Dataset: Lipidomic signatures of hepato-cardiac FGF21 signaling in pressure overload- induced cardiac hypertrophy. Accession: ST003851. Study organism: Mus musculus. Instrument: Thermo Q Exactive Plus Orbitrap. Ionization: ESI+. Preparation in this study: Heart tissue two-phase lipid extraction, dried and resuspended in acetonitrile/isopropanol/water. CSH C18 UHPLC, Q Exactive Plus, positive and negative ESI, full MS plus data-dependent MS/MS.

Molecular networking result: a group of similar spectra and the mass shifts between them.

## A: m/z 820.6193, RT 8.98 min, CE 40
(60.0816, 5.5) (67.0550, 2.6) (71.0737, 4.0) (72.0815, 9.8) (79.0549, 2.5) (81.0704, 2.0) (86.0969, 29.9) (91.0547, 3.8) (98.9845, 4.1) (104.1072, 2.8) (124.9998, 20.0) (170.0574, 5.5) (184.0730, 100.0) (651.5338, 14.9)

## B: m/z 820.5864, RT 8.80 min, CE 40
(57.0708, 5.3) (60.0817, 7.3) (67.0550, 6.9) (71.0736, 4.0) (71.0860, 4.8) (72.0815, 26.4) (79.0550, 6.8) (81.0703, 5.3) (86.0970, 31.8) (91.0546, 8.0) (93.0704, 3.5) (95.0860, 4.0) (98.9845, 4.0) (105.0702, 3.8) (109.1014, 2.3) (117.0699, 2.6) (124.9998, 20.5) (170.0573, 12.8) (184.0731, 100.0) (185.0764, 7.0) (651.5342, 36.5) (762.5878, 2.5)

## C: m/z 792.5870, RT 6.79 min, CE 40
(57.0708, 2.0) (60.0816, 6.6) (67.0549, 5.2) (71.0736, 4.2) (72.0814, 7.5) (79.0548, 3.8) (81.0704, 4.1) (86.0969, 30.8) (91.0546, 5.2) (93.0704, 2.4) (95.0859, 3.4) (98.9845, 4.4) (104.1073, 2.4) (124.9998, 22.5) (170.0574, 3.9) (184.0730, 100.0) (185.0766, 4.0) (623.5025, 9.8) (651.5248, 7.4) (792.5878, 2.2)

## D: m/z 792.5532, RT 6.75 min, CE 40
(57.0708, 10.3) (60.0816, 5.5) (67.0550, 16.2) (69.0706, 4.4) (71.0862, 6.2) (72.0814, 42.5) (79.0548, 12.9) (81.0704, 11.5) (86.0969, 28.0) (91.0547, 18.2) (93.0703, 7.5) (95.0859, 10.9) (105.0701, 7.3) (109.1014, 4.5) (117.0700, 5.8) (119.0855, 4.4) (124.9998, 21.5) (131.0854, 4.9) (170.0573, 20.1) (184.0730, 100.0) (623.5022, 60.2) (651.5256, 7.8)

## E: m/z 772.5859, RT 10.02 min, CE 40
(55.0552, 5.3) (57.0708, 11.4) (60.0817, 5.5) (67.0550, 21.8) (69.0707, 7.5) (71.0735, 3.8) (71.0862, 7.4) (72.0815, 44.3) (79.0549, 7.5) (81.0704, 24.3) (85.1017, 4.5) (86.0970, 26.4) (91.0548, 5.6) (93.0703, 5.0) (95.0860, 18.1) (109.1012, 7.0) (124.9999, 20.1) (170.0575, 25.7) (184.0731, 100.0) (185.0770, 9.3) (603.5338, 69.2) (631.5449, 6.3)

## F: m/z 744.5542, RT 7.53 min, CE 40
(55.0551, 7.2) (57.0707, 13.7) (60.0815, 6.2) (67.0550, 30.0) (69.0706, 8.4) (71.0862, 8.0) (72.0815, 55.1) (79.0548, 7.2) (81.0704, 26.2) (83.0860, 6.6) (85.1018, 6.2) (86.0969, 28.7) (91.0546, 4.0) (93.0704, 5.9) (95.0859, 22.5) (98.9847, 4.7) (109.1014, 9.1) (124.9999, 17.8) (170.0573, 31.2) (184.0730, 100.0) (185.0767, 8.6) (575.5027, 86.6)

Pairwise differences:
A - C: 28.0323 (+C2H4)
B - C: 27.9995 (+CO)
B - D: 28.0333 (+C2H4)
B - E: 48.0005 (+C4)
B - F: 76.0323 (+C6H4)

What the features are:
A: Level 3: PC O-40:6 | C48H86NO7P | [M+H]+.
C: Level 3: PC O-38:6 | C46H82NO7P | [M+H]+.
B: Ion formula C47H83NO8P+; adduct and structure open. Class: Glycerophospholipids.
D: Ion formula C45H79NO8P+; adduct and structure open.
E: Ion formula C43H83NO8P+; adduct and structure open. Class: Glycerophospholipids.
F: Ion formula C41H79NO8P+; adduct and structure open.
